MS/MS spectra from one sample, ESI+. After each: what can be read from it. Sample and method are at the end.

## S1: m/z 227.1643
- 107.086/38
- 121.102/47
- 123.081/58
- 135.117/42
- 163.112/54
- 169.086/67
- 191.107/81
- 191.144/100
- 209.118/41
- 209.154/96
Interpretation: C13H23O3+; most likely C13H22O3 as [M+H]+. No structure assigned. Elutes at 11.9 min.
Fragment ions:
107.086 C8H11+
121.102 C9H13+
123.081 C8H11O+
135.117 C10H15+ (C3H8O3 lost)
163.112 C11H15O+ (C2H8O2 lost)
169.086 C9H13O3+ (C4H10 lost)
191.144 C13H19O+ (2 H2O lost)
209.154 C13H21O2+ (H2O lost)

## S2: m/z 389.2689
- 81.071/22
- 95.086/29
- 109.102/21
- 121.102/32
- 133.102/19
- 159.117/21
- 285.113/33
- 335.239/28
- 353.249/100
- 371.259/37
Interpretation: Composition C24H37O4+; not identified further. Likely class: Steroids and steroid derivatives. Elutes at 11.9 min.
Fragment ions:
81.071 C6H9+
95.086 C7H11+
109.102 C8H13+
121.102 C9H13+
133.102 C10H13+
159.117 C12H15+
335.239 C24H31O+ (3 H2O lost)
353.249 C24H33O2+ (2 H2O lost)
371.259 C24H35O3+ (H2O lost)
Candidates, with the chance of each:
CC(CCC(=O)O)C1CCC2C3C(=O)C(O)C4CC(O)CCC4(C)C3CCC12C as [M+H-H2O]+ (0.07)
3beta,7alpha,12alpha-Trihydroxychol-5-en-24-oic Acid, CC(CCC(=O)O)C1CCC2C3C(O)C=C4CC(O)CCC4(C)C3CC(O)C12C as [M+H-H2O]+ (0.06)
7alpha-hydroxy-3-oxochol-4-en-24-oate, CC(CCC(=O)O)C1CCC2C3C(O)CC4=CC(=O)CCC4(C)C3CCC12C as [M+H]+ (0.04)
something else (0.83)

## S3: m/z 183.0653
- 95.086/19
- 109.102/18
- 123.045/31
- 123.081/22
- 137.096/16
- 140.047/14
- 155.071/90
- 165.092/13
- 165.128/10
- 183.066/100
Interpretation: Composition C9H11O4+; not identified further. Elutes at 11.9 min.
Fragment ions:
95.086 C7H11+ (C2O4 lost)
123.045 C7H7O2+ (C2H4O2 lost)
140.047 C7H8O3+•
155.071 C8H11O3+ (CO lost)
183.066 C9H11O4+ precursor
Candidates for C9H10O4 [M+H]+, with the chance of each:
Syringaldehyde, COc1cc(C=O)cc(OC)c1O (0.07)
2-hydroxy-4,6-dimethoxybenzaldehyde, COc1cc(O)c(C=O)c(OC)c1 (0.05)
something else (0.88)

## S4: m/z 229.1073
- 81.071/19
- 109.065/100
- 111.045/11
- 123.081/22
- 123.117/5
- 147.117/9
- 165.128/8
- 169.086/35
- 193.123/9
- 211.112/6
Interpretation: C11H17O5+; most likely C11H16O5 as [M+H]+. No structure assigned. Elutes at 11.8 min.
Fragment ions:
81.071 C6H9+
109.065 C7H9O+
111.045 C6H7O2+
123.081 C8H11O+
123.117 C9H15+
169.086 C9H13O3+ (C2H4O2 lost)

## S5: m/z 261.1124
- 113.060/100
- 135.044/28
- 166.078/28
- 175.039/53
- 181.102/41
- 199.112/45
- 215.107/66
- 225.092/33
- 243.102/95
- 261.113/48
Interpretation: Composition C15H17O4+; not identified further. Elutes at 11.7 min.
Fragment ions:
113.060 C6H9O2+
135.044 C8H7O2+
166.078 C13H10+•
175.039 C10H7O3+ (C5H10O lost)
181.102 C14H13+ (CH4O4 lost)
199.112 C14H15O+ (CH2O3 lost)
215.107 C14H15O2+ (CH2O2 lost)
225.092 C15H13O2+ (2 H2O lost)
243.102 C15H15O3+ (H2O lost)
261.113 C15H17O4+ precursor

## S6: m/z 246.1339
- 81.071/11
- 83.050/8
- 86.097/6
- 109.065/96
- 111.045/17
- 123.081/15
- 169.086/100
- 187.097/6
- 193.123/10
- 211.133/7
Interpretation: C11H20NO5+; most likely C11H16O5 as [M+NH4]+. No structure assigned. Elutes at 11.8 min.
Fragment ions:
81.071 C6H9+
83.050 C5H7O+
109.065 C7H9O+
111.045 C6H7O2+
123.081 C8H11O+
169.086 C9H13O3+ (C2H7NO2 lost)
187.097 C9H15O4+ (C2H5NO lost)

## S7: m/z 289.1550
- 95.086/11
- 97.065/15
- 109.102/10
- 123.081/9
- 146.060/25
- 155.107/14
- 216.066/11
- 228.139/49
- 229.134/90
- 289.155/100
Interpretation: C16H21N2O3+; most likely C16H20N2O3 as [M+H]+. No structure assigned. Elutes at 11.9 min.
Fragment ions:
95.086 C7H11+
97.065 C6H9O+
109.102 C8H13+
123.081 C8H11O+
146.060 C9H8NO+
155.107 C9H15O2+
216.066 C12H10NO3+ (C4H11N lost)
228.139 C15H18NO+ (CH3NO2 lost)
229.134 C14H17N2O+ (C2H4O2 lost)
289.155 C16H21N2O3+ precursor

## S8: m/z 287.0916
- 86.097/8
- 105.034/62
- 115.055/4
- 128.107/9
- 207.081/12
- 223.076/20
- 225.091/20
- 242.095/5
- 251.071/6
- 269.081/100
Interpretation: C16H15O5+; most likely C16H14O5 as [M+H]+. No structure assigned. Elutes at 11.8 min.
Fragment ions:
105.034 C7H5O+
207.081 C15H11O+ (CH4O4 lost)
223.076 C15H11O2+ (CH2O2 + H2O lost)
225.091 C15H13O2+ (CH2O3 lost)
251.071 C16H11O3+ (2 H2O lost)
269.081 C16H13O4+ (H2O lost)

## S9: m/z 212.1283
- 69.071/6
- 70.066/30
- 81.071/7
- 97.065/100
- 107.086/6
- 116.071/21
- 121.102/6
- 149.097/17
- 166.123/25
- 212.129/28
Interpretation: C11H18NO3+; most likely C11H17NO3 as [M+H]+. No structure assigned. Likely class: Carboxylic acids and derivatives. Elutes at 11.7 min.
Fragment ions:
69.071 C5H9+
70.066 C4H8N+
81.071 C6H9+
97.065 C6H9O+
107.086 C8H11+
116.071 C5H10NO2+ (C6H8O lost)
121.102 C9H13+ (C2H5NO3 lost)
149.097 C10H13O+ (CH5NO2 lost)
166.123 C10H16NO+ (CH2O2 lost)
212.129 C11H18NO3+ precursor
Candidates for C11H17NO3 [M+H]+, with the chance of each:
CCCC=CC(=O)N1CCCC1C(=O)O (in silico) (0.08)
1-[(E)-4-methylpent-2-enoyl]pyrrolidine-2-carboxylic acid, CC(C)C=CC(=O)N1CCCC1C(=O)O (0.03)
something else (0.89)

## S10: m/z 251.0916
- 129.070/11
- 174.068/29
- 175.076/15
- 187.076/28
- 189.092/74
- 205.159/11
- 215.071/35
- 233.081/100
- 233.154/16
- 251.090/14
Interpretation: C13H15O5+; most likely C13H14O5 as [M+H]+. No structure assigned. Elutes at 11.8 min.
Fragment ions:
129.070 C10H9+
174.068 C11H10O2+•
175.076 C11H11O2+ (C2H4O3 lost)
187.076 C12H11O2+ (CH2O2 + H2O lost)
189.092 C12H13O2+ (CH2O3 lost)
215.071 C13H11O3+ (2 H2O lost)
233.081 C13H13O4+ (H2O lost)
251.090 C13H15O5+ precursor

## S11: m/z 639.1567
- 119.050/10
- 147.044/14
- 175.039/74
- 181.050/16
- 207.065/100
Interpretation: Composition C28H31O17+; not identified further. Likely class: Organooxygen compounds. Elutes at 11.8 min.
Fragment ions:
119.050 C8H7O+
147.044 C9H7O2+
175.039 C10H7O3+
181.050 C9H9O4+
207.065 C11H11O4+

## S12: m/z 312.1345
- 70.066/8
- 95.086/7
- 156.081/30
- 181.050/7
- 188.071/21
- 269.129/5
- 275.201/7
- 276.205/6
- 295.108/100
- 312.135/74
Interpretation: C17H18N3O3+; most likely C17H17N3O3 as [M+H]+. No structure assigned. Elutes at 11.9 min.
Fragment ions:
70.066 C4H8N+
95.086 C7H11+
156.081 C11H10N+
188.071 C11H10NO2+
269.129 C16H17N2O2+ (HNCO lost)
295.108 C17H15N2O3+ (NH3 lost)
312.135 C17H18N3O3+ precursor

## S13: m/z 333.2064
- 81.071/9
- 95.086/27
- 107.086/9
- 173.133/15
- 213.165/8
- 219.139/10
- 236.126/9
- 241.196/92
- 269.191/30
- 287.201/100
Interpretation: Composition C20H29O4+; not identified further. Likely class: Prenol lipids. Elutes at 11.7 min.
Fragment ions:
81.071 C6H9+
95.086 C7H11+
107.086 C8H11+
173.133 C13H17+
213.165 C16H21+
219.139 C14H19O2+
241.196 C18H25+ (C2H4O4 lost)
269.191 C19H25O+ (CH2O2 + H2O lost)
287.201 C19H27O2+ (CH2O2 lost)

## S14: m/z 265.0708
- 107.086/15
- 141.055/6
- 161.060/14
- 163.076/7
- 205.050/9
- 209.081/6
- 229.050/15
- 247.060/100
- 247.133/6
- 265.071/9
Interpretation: C13H13O6+; most likely C13H12O6 as [M+H]+. No structure assigned. Elutes at 11.9 min.
Fragment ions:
141.055 C7H9O3+
161.060 C10H9O2+
163.076 C10H11O2+
205.050 C11H9O4+ (C2H4O2 lost)
209.081 C11H13O4+ (C2O2 lost)
229.050 C13H9O4+ (2 H2O lost)
247.060 C13H11O5+ (H2O lost)
265.071 C13H13O6+ precursor

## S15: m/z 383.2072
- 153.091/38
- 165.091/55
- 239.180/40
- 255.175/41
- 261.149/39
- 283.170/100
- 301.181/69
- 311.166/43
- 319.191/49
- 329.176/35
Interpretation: Level 4: C20H31O7+. Elutes at 11.9 min.
Fragment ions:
153.091 C9H13O2+
165.091 C10H13O2+
239.180 C18H23+
255.175 C18H23O+
261.149 C16H21O3+
283.170 C19H23O2+
301.181 C19H25O3+ (CH6O4 lost)
311.166 C20H23O3+ (H8O4 lost)
319.191 C19H27O4+ (CH2O2 + H2O lost)
329.176 C20H25O4+ (3 H2O lost)

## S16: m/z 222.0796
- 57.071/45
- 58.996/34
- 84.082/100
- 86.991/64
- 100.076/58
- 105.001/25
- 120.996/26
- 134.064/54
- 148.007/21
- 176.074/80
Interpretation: C8H16NO4S+; most likely C8H15NO4S as [M+H]+. No structure assigned. Elutes at 11.9 min.
Fragment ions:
57.071 C4H9+
58.996 C2H3S+
84.082 C5H10N+
86.991 C3H3OS+
100.076 C5H10NO+
105.001 C3H5O2S+
120.996 C3H5O3S+
134.064 C5H12NOS+ (C3H4O3 lost)
148.007 C4H6NO3S+ (C4H10O lost)
176.074 C7H14NO2S+ (CH2O2 lost)

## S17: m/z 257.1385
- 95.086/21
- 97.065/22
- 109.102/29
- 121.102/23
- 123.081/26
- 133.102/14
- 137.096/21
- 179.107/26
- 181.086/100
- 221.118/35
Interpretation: C13H21O5+; most likely C13H20O5 as [M+H]+. No structure assigned. Elutes at 11.9 min.
Fragment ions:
95.086 C7H11+
97.065 C6H9O+
109.102 C8H13+
121.102 C9H13+
123.081 C8H11O+
133.102 C10H13+
137.096 C9H13O+
179.107 C11H15O2+ (C2H6O3 lost)
181.086 C10H13O3+ (C3H8O2 lost)
221.118 C13H17O3+ (2 H2O lost)

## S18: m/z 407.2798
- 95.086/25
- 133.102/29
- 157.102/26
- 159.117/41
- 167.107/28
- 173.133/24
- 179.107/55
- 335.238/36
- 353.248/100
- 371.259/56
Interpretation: C24H39O5+; most likely C24H38O5 as [M+H]+. No structure assigned. Likely class: Steroids and steroid derivatives. Elutes at 11.8 min.
Fragment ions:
95.086 C7H11+
133.102 C10H13+
157.102 C12H13+
159.117 C12H15+
167.107 C10H15O2+
173.133 C13H17+
179.107 C11H15O2+
335.238 C24H31O+ (H8O4 lost)
353.248 C24H33O2+ (3 H2O lost)
371.259 C24H35O3+ (2 H2O lost)

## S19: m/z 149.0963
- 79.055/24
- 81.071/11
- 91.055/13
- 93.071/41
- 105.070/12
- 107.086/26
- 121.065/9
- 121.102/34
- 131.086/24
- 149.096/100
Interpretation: Composition C10H13O+; not identified further. Elutes at 11.9 min.
Fragment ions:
79.055 C6H7+ (C4H6O lost)
81.071 C6H9+ (C4H4O lost)
91.055 C7H7+ (C3H6O lost)
93.071 C7H9+ (C3H4O lost)
105.070 C8H9+ (C2H4O lost)
107.086 C8H11+ (C2H2O lost)
121.065 C8H9O+ (C2H4 lost)
121.102 C9H13+ (CO lost)
131.086 C10H11+ (H2O lost)
149.096 C10H13O+ precursor

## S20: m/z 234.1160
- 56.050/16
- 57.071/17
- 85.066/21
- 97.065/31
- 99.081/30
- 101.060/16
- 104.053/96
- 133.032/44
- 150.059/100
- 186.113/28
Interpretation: C10H20NO3S+; most likely C10H19NO3S as [M+H]+. No structure assigned. Likely class: Carboxylic acids and derivatives. Elutes at 11.9 min.
Fragment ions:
56.050 C3H6N+
57.071 C4H9+
85.066 C5H9O+
97.065 C6H9O+
99.081 C6H11O+
101.060 C5H9O2+
104.053 C4H10NS+
133.032 C5H9O2S+
150.059 C5H12NO2S+ (C5H8O lost)
186.113 C9H16NO3+ (CH4S lost)

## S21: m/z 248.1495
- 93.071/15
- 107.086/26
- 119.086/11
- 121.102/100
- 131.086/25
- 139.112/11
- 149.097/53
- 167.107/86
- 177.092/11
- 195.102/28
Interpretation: C11H22NO5+; most likely C11H18O5 as [M+NH4]+. No structure assigned. Elutes at 11.8 min.
Fragment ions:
93.071 C7H9+
107.086 C8H11+
119.086 C9H11+
121.102 C9H13+
131.086 C10H11+
139.112 C9H15O+
149.097 C10H13O+ (CH9NO4 lost)
167.107 C10H15O2+ (CH7NO3 lost)
177.092 C11H13O2+ (H9NO3 lost)
195.102 C11H15O3+ (2 H2O + NH3 lost)

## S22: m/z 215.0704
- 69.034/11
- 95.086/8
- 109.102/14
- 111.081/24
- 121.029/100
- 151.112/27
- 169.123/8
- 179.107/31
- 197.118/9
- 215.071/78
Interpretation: C13H11O3+; most likely C13H10O3 as [M+H]+. No structure assigned. Elutes at 11.8 min.
Fragment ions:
69.034 C4H5O+
121.029 C7H5O2+ (C6H6O lost)
215.071 C13H11O3+ precursor
Candidates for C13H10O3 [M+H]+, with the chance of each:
4,4'-Dihydroxybenzophenone, O=C(c1ccc(O)cc1)c1ccc(O)cc1 (0.28)
2,4'-Dihydroxybenzophenone, O=C(c1ccc(O)cc1)c1ccccc1O (0.04)
something else (0.68)

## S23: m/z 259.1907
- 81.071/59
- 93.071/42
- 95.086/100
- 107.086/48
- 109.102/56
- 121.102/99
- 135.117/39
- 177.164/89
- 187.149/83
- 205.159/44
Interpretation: C14H27O4+; most likely C14H26O4 as [M+H]+. No structure assigned. Elutes at 11.8 min.
Fragment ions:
81.071 C6H9+
93.071 C7H9+
95.086 C7H11+
107.086 C8H11+
109.102 C8H13+
121.102 C9H13+
135.117 C10H15+
177.164 C13H21+ (CH6O4 lost)
187.149 C14H19+ (H8O4 lost)
205.159 C14H21O+ (3 H2O lost)

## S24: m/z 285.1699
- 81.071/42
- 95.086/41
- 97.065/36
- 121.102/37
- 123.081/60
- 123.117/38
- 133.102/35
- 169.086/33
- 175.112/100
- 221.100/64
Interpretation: C15H25O5+; most likely C15H24O5 as [M+H]+. No structure assigned. Elutes at 11.9 min.
Fragment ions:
81.071 C6H9+
95.086 C7H11+
97.065 C6H9O+
121.102 C9H13+
123.081 C8H11O+
123.117 C9H15+
133.102 C10H13+
169.086 C9H13O3+
175.112 C12H15O+
Candidates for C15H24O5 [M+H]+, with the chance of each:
Dihydroartemisinin, CC1CCC2C(C)C(O)OC3OC4(C)CCC1C32OO4 (0.46)
CC1C(=O)OC2C1CCC(C)(O)C1(O)CCC(O)C21C (0.05)
CC1CCCC(C)(O)C(O)C2OC(=O)C(C)C2CC1=O (0.03)
something else (0.46)

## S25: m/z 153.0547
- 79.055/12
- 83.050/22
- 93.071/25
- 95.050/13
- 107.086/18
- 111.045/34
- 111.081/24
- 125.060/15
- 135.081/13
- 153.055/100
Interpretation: Composition C8H9O3+; not identified further. Elutes at 11.8 min.
Fragment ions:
79.055 C6H7+ (C2H2O3 lost)
83.050 C5H7O+ (C3H2O2 lost)
95.050 C6H7O+ (C2H2O2 lost)
111.045 C6H7O2+ (C2H2O lost)
125.060 C7H9O2+ (CO lost)
153.055 C8H9O3+ precursor

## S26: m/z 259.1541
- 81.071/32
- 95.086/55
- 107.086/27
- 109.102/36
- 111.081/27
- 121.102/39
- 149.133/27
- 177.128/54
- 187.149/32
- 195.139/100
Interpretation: Best ion formula, uncertain: C13H23O5+. Elutes at 11.9 min.
Fragment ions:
81.071 C6H9+
95.086 C7H11+
107.086 C8H11+
109.102 C8H13+
111.081 C7H11O+
121.102 C9H13+
149.133 C11H17+
177.128 C12H17O+ (CH6O4 lost)
195.139 C12H19O2+ (CH2O2 + H2O lost)

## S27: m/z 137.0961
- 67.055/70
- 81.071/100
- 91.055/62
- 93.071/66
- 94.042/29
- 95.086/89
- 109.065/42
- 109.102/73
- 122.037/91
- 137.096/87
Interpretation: Composition C9H13O+; not identified further. Elutes at 11.8 min.
Fragment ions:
67.055 C5H7+ (C4H6O lost)
81.071 C6H9+ (C3H4O lost)
91.055 C7H7+ (C2H6O lost)
93.071 C7H9+ (C2H4O lost)
94.042 C6H6O+•
95.086 C7H11+ (C2H2O lost)
109.065 C7H9O+ (C2H4 lost)
109.102 C8H13+ (CO lost)
137.096 C9H13O+ precursor

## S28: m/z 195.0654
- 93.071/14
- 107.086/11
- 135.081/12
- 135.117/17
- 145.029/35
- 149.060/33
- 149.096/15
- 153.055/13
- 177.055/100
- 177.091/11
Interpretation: Composition C10H11O4+; not identified further. Elutes at 11.9 min.
Fragment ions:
93.071 C7H9+
107.086 C8H11+ (C2O4 lost)
145.029 C9H5O2+ (CH6O2 lost)
149.060 C9H9O2+ (CH2O2 lost)
153.055 C8H9O3+ (C2H2O lost)
177.055 C10H9O3+ (H2O lost)

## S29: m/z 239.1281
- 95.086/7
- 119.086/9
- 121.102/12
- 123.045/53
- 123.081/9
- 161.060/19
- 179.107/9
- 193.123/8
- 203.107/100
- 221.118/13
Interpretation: Composition C13H19O4+; not identified further. Elutes at 11.9 min.
Fragment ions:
95.086 C7H11+
119.086 C9H11+
121.102 C9H13+
123.045 C7H7O2+
123.081 C8H11O+
161.060 C10H9O2+ (C3H10O2 lost)
179.107 C11H15O2+ (C2H4O2 lost)
193.123 C12H17O2+ (CH2O2 lost)
203.107 C13H15O2+ (2 H2O lost)
221.118 C13H17O3+ (H2O lost)

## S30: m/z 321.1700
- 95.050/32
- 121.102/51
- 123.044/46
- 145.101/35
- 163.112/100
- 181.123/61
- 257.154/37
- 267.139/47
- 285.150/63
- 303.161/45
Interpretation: C18H25O5+; most likely C18H24O5 as [M+H]+. No structure assigned. Elutes at 11.7 min.
Fragment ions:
95.050 C6H7O+
121.102 C9H13+
123.044 C7H7O2+
145.101 C11H13+
163.112 C11H15O+
181.123 C11H17O2+
257.154 C17H21O2+ (CH2O2 + H2O lost)
267.139 C18H19O2+ (3 H2O lost)
285.150 C18H21O3+ (2 H2O lost)
303.161 C18H23O4+ (H2O lost)
Candidates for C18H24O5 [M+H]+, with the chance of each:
CC12CCC3C(CCC4(O)C(O)C(=O)C=CC34O)C1CCC2=O (0.04)
Tricycloalternarene L, CC(CCC(=O)O)C1=CCC2(C)OC3=C(CC12)C(=O)CCC3O (0.03)
Tricycloalternarene a, CC(CCC(=O)O)C1=CCC2(C)OC3=C(CC12)C(=O)C(O)CC3 (0.03)
something else (0.90)

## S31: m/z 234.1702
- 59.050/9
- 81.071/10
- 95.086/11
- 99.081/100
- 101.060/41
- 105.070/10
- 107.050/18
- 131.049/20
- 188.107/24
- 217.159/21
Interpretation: C11H24NO4+; most likely C11H20O4 as [M+NH4]+. No structure assigned. Elutes at 11.8 min.
Fragment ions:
59.050 C3H7O+
81.071 C6H9+
95.086 C7H11+
99.081 C6H11O+
101.060 C5H9O2+
105.070 C8H9+
107.050 C7H7O+

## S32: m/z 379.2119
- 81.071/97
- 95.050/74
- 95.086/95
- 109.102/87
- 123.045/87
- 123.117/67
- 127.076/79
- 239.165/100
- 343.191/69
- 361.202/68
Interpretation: C21H31O6+; most likely C21H30O6 as [M+H]+. No structure assigned. Elutes at 11.8 min.
Fragment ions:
81.071 C6H9+
95.050 C6H7O+
95.086 C7H11+
109.102 C8H13+
123.045 C7H7O2+
123.117 C9H15+
127.076 C7H11O2+
239.165 C14H23O3+
343.191 C21H27O4+ (2 H2O lost)
361.202 C21H29O5+ (H2O lost)

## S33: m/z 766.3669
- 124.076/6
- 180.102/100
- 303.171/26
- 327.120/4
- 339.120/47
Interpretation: Unassigned. Elutes at 11.7 min.

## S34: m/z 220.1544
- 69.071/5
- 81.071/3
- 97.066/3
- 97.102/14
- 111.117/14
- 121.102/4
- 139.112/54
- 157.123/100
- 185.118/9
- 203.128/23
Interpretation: C10H22NO4+; most likely C10H18O4 as [M+NH4]+. No structure assigned. Elutes at 11.9 min.
Fragment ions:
69.071 C5H9+
97.102 C7H13+
111.117 C8H15+
121.102 C9H13+ (CH9NO4 lost)
139.112 C9H15O+ (CH7NO3 lost)
157.123 C9H17O2+ (CH5NO2 lost)
185.118 C10H17O3+ (H2O + NH3 lost)
203.128 C10H19O4+ (NH3 lost)

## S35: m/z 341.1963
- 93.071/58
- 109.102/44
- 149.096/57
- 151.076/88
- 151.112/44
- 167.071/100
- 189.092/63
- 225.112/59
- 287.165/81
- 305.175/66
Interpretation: Composition C18H29O6+; not identified further. Elutes at 11.9 min.
Fragment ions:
93.071 C7H9+
109.102 C8H13+
149.096 C10H13O+
151.076 C9H11O2+
151.112 C10H15O+
167.071 C9H11O3+
225.112 C12H17O4+
287.165 C18H23O3+ (3 H2O lost)
305.175 C18H25O4+ (2 H2O lost)

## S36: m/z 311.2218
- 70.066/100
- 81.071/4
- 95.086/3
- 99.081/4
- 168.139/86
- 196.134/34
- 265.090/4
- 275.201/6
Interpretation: Not annotated. Elutes at 11.8 min.

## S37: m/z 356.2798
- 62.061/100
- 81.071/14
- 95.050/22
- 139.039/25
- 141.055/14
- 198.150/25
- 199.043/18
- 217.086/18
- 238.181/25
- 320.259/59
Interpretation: C20H38NO4+; most likely C20H37NO4 as [M+H]+. No structure assigned. Elutes at 11.8 min.
Fragment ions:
62.061 C2H8NO+
81.071 C6H9+
95.050 C6H7O+
139.039 C7H7O3+
141.055 C7H9O3+
198.150 C11H20NO2+
238.181 C14H24NO2+
320.259 C20H34NO2+ (2 H2O lost)

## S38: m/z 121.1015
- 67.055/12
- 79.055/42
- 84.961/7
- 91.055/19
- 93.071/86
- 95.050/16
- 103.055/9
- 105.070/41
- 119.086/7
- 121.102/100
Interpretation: Composition C9H13+; not identified further. Elutes at 11.8 min.
Fragment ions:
67.055 C5H7+ (C4H6 lost)
79.055 C6H7+ (C3H6 lost)
91.055 C7H7+ (C2H6 lost)
93.071 C7H9+ (C2H4 lost)
105.070 C8H9+ (CH4 lost)
121.102 C9H13+ precursor

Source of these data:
Organism: Mus musculus
MS platform: Q-Exactive
Study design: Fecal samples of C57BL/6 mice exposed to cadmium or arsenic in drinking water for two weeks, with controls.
Sample: strain: C57BL/6; medium: drinking water; time: 2 weeks exposure; method: nanoLC Q-Exactive positive DDA; material: feces
Title: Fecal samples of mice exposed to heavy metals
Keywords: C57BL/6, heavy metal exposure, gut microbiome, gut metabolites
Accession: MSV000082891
